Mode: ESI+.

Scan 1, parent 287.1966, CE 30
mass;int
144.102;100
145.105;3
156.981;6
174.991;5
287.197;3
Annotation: The ion is C14H27N2O4+. Likely class: Carboxylic acids and derivatives. Confidence 0.98. Elutes at 0.5 min.
Peak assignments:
- 144.102 C7H14NO2+
- 287.197 precursor

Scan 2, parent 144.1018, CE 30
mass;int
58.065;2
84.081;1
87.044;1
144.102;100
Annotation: The ion is C7H14NO2+. Confidence 0.99. Elutes at 0.5 min.
Peak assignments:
- 58.065 C3H8N+
- 84.081 C5H10N+
- 87.044 C4H7O2+
- 144.102 precursor

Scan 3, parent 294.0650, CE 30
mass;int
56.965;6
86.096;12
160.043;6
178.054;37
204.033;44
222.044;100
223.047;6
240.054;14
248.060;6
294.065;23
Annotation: Unknown. Elutes at 0.5 min.

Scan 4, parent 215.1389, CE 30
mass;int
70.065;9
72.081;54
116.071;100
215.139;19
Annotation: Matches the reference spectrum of Valylproline. Formula C10H18N2O3, ion [M+H]+, structure CC(C)C(N)C(=O)N1CCCC1C(=O)O. (Carboxylic acids and derivatives). Elutes at 0.5 min.
Peak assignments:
- 70.065 C4H8N+ pyrrolinium (proline/pyrrolidine immonium)
- 72.081 C4H10N+ valine immonium
- 116.071 C5H10NO2+ (piece *N1CCCC1C(=O)O)
- 215.139 precursor

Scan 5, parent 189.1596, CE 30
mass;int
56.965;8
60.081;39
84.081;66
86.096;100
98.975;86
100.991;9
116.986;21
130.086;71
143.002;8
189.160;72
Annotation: The ion is C9H21N2O2+. Likely class: Carboxylic acids and derivatives. Confidence 1.00. Elutes at 0.5 min.
Peak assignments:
- 60.081 C3H10N+
- 84.081 C5H10N+
- 86.096 C5H12N+
- 130.086 C6H12NO2+
- 189.160 precursor

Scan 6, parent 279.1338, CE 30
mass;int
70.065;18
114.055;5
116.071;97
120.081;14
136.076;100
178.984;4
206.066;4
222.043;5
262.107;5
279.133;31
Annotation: C14H18N2O4, seen as [M+H]+. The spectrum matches tyrosyl-proline, NC(Cc1ccc(O)cc1)C(=O)N1CCCC1C(=O)O (MSI level 2). Belongs to Organic acids and derivatives / Carboxylic acids and derivatives. Elutes at 0.6 min.
Peak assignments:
- 70.065 C4H8N+ pyrrolinium (proline/pyrrolidine immonium)
- 114.055 C5H8NO2+ (piece *N1CCCC1C(=O)O)
- 116.071 C5H10NO2+ (piece *N1CCCC1C(=O)O)
- 120.081 C8H10N+ phenylalanine immonium
- 136.076 C8H10NO+ tyrosine immonium
- 262.107 C14H16NO4+
- 279.133 precursor

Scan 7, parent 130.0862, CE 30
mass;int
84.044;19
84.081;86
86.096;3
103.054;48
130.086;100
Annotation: The ion is C6H12NO2+. May be an in-source fragment. Confidence 1.00. Elutes at 0.6 min.
Peak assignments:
- 84.044 C4H6NO+
- 84.081 C5H10N+
- 130.086 precursor

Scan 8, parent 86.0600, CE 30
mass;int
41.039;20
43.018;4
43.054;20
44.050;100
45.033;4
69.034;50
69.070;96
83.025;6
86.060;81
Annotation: Ion C4H8NO+, likely [M+H]+ of C4H7NO; structure open. Confidence 0.98. Elutes at 0.6 min.
Peak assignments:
- 41.039 C3H5+
- 43.054 C3H7+
- 44.050 C2H6N+
- 45.033 C2H5O+
- 69.034 C4H5O+
- 86.060 precursor

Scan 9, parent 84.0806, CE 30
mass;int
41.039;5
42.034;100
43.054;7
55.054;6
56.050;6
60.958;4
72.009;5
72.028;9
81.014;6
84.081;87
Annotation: The ion is C5H10N+. Likely class: Organonitrogen compounds. May be an in-source fragment. Confidence 0.99. Elutes at 0.6 min.
Peak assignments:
- 41.039 C3H5+
- 42.034 C2H4N+
- 43.054 C3H7+
- 55.054 C4H7+
- 56.050 C3H6N+
- 84.081 precursor

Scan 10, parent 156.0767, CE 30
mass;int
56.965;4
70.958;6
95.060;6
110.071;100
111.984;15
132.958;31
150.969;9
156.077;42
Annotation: The ion is C6H10N3O2+. Likely class: Carboxylic acids and derivatives. May be an in-source fragment. Confidence 1.00. Elutes at 0.6 min.
Peak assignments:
- 95.060 C5H7N2+
- 110.071 C5H8N3+
- 156.077 precursor

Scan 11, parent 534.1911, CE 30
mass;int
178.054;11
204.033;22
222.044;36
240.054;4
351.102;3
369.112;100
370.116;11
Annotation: No confident match or formula. Elutes at 0.6 min.

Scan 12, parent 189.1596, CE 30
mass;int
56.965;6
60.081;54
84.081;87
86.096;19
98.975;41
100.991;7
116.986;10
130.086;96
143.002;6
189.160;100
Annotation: Level 3: C9H20N2O2 | [M+H]+ | Nepsilon,nepsilon,nepsilon-trimethyllysine or isomer | C[N+](C)(C)CCCCC(N)C(=O)[O-]. (Organic acids and derivatives / Carboxylic acids and derivatives). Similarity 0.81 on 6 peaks. Elutes at 0.7 min.
Peak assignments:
- 60.081 C3H10N+
- 84.081 C5H10N+
- 86.096 C5H12N+
- 130.086 C6H12NO2+
- 189.160 precursor

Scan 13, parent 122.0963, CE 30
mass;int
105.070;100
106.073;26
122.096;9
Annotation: The ion is C8H12N+. Likely class: Benzene and substituted derivatives. Confidence 1.00. Elutes at 0.7 min.
Peak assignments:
- 105.070 C8H9+
- 122.096 precursor

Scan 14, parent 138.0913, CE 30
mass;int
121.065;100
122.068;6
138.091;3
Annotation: The ion is C8H12NO+. Confidence 1.00. Elutes at 0.7 min.
Peak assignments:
- 121.065 C8H9O+
- 138.091 precursor

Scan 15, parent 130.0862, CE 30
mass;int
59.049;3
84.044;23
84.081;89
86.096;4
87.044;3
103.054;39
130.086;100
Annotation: The ion is C6H12NO2+. May be an in-source fragment. Confidence 1.00. Elutes at 0.7 min.
Peak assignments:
- 84.044 C4H6NO+
- 84.081 C5H10N+
- 86.096 C5H12N+
- 130.086 precursor

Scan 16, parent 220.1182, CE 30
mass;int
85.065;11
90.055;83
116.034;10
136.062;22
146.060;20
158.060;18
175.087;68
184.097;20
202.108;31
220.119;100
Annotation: Best structure, with high confidence: pantothenic acid, CC(C)(CO)C(O)C(=O)NCCC(=O)O (C9H17NO5, [M+H]+). Confidence 0.93. Elutes at 0.7 min.
Peak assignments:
- 85.065 C5H9O+
- 90.055 C3H8NO2+
- 116.034 C4H6NO3+ (piece *C(=O)NCCC(=O)O)
- 184.097 C9H14NO3+
- 202.108 C9H16NO4+
- 220.119 precursor
Ranked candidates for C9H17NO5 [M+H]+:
- pantothenic acid, CC(C)(CO)C(O)C(=O)NCCC(=O)O: 93%
- something else: 7%

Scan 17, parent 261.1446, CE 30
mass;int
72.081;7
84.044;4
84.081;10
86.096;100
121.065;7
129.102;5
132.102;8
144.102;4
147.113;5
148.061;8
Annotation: C11H20N2O5, [M+H]+: Leu-Glu or an isomer (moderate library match). CC(C)CC(N)C(=O)NC(CCC(=O)O)C(=O)O. Compound class: Carboxylic acids and derivatives. Elutes at 0.7 min.
Peak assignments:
- 72.081 C4H10N+
- 84.044 C4H6NO+
- 84.081 C5H10N+
- 86.096 C5H12N+
- 129.102 C6H13N2O+
- 147.113 C6H15N2O2+
- 148.061 C5H10NO4+

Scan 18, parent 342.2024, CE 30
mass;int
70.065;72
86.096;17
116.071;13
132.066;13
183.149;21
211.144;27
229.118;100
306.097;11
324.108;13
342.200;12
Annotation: Ion C16H28N3O5+, likely [M+H]+ of C16H27N3O5; structure open. Likely class: Carboxylic acids and derivatives. Confidence 0.99. Elutes at 0.7 min.
Peak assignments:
- 70.065 C4H8N+
- 86.096 C5H12N+
- 116.071 C5H10NO2+
- 132.066 C5H10NO3+
- 183.149 C10H19N2O+
- 211.144 C11H19N2O2+
- 229.118 C10H17N2O4+
- 342.200 precursor
Ranked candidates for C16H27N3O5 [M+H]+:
- CC(C)CC(N)C(=O)N1CCCC1C(=O)N1CC(O)CC1C(=O)O: 9%
- CCC(C)C(N)C(=O)N1CCCC1C(=O)N1CC(O)CC1C(=O)O (in silico): 3%
- something else: 88%

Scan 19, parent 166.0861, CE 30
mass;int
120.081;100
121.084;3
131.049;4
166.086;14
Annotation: Putatively Phenylalanine (C9H11NO2, [M+H]+): NC(Cc1ccccc1)C(=O)O. Compound class: Organic acids and derivatives / Carboxylic acids and derivatives. Elutes at 0.7 min.
Peak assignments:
- 120.081 C8H10N+
- 131.049 C9H7O+
- 166.086 precursor

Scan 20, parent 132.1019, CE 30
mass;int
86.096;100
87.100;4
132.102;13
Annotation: The ion is C6H14NO2+. Likely class: Carboxylic acids and derivatives. Confidence 1.00. Elutes at 0.7 min.
Peak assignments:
- 86.096 C5H12N+
- 132.102 precursor

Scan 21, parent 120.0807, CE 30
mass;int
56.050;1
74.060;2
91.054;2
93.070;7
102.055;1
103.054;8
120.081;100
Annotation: The ion is C8H10N+. May be an in-source fragment. Confidence 1.00. Elutes at 0.7 min.
Peak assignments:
- 56.050 C3H6N+
- 91.054 C7H7+
- 93.070 C7H9+
- 103.054 C8H7+
- 120.081 precursor

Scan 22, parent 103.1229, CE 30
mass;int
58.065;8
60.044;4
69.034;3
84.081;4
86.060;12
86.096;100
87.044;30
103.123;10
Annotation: Best structure, with high confidence: Cadaverine, NCCCCCN (C5H14N2, [M+H]+). Likely class: Organonitrogen compounds. Confidence 0.91. Elutes at 0.7 min.
Peak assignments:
- 58.065 C3H8N+
- 86.096 C5H12N+
- 103.123 precursor
Ranked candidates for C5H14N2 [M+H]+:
- Cadaverine, NCCCCCN: 91%
- something else: 9%

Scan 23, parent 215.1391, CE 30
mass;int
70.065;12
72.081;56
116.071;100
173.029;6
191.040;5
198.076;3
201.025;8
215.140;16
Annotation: Putatively Valylproline (C10H18N2O3, [M+H]+): CC(C)C(N)C(=O)N1CCCC1C(=O)O. Class: Organic acids and derivatives > Carboxylic acids and derivatives. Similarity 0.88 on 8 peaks. Elutes at 0.8 min.
Peak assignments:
- 70.065 C4H8N+ pyrrolinium (proline/pyrrolidine immonium)
- 72.081 C4H10N+ valine immonium
- 116.071 C5H10NO2+ (piece *N1CCCC1C(=O)O)
- 215.140 precursor

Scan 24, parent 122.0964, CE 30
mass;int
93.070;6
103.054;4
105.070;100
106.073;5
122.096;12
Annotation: The ion is C8H12N+. Likely class: Benzene and substituted derivatives. Confidence 1.00. Elutes at 0.8 min.
Peak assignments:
- 93.070 C7H9+
- 105.070 C8H9+
- 122.096 precursor

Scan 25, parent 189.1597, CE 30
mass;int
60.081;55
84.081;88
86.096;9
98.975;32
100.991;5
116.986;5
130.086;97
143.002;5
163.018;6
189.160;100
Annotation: C9H20N2O2, seen as [M+H]+. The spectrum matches Nepsilon,nepsilon,nepsilon-trimethyllysine, C[N+](C)(C)CCCCC(N)C(=O)[O-] (MSI level 2). Compound class: Organic acids and derivatives > Carboxylic acids and derivatives. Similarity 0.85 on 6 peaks. Elutes at 0.8 min.
Peak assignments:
- 60.081 C3H10N+ protonated trimethylamine
- 84.081 C5H10N+
- 86.096 C5H12N+
- 130.086 C6H12NO2+
- 189.160 precursor

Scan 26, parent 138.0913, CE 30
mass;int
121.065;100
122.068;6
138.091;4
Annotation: The ion is C8H12NO+. Confidence 1.00. Elutes at 0.8 min.
Peak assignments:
- 121.065 C8H9O+
- 138.091 precursor

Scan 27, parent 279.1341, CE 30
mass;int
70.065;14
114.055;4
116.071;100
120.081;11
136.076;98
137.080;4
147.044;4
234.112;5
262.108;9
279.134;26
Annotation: Neutral formula C14H18N2O4 ([M+H]+); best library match tyrosyl-proline, SMILES NC(Cc1ccc(O)cc1)C(=O)N1CCCC1C(=O)O. (Organic acids and derivatives / Carboxylic acids and derivatives). Elutes at 0.8 min.
Peak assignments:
- 70.065 C4H8N+ pyrrolinium (proline/pyrrolidine immonium)
- 114.055 C5H8NO2+ (piece *N1CCCC1C(=O)O)
- 116.071 C5H10NO2+ (piece *N1CCCC1C(=O)O)
- 120.081 C8H10N+ phenylalanine immonium
- 136.076 C8H10NO+ tyrosine immonium
- 147.044 C9H7O2+
- 234.112 C13H16NO3+
- 262.108 C14H16NO4+
- 279.134 precursor

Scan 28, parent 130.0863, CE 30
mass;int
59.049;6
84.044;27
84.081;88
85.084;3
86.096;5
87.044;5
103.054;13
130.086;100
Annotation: The ion is C6H12NO2+. Likely class: Carboxylic acids and derivatives. May be an in-source fragment. Confidence 1.00. Elutes at 0.8 min.
Peak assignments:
- 59.049 C3H7O+
- 84.044 C4H6NO+
- 84.081 C5H10N+
- 86.096 C5H12N+
- 87.044 C4H7O2+
- 130.086 precursor

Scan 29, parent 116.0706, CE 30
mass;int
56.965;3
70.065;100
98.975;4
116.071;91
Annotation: The ion is C5H10NO2+. Likely class: Carboxylic acids and derivatives. Confidence 1.00. Elutes at 0.8 min.
Peak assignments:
- 70.065 C4H8N+
- 116.071 precursor

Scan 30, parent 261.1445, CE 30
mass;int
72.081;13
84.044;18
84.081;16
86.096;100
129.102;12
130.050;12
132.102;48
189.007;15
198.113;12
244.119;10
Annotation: Tentative: gamma-Glutamylleucine (C11H20N2O5, [M+H]+), C(C)(C)CC(NC(=O)CCC(N)C(=O)O)C(=O)O, or a close isomer. (Organic acids and derivatives > Carboxylic acids and derivatives). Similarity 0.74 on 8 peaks. Elutes at 0.8 min.
Peak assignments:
- 84.044 C4H6NO+
- 86.096 C5H12N+
- 130.050 C5H8NO3+
- 132.102 C6H14NO2+
- 198.113 C10H16NO3+
- 244.119 C11H18NO5+

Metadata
Sample origin: Medicago sativa (alfalfa silage)
MS platform: Thermo Orbitrap Exploris 120
Sample metadata: treatment: no inoculation (water spray control); method: positive mode; material: alfalfa silage; sample source: CK Silage; chromatography: Reversed phase; Phenomenex Kinetex HILIC (50 x 2.1 mm, 2.6 μm); factor: No inoculation
Title: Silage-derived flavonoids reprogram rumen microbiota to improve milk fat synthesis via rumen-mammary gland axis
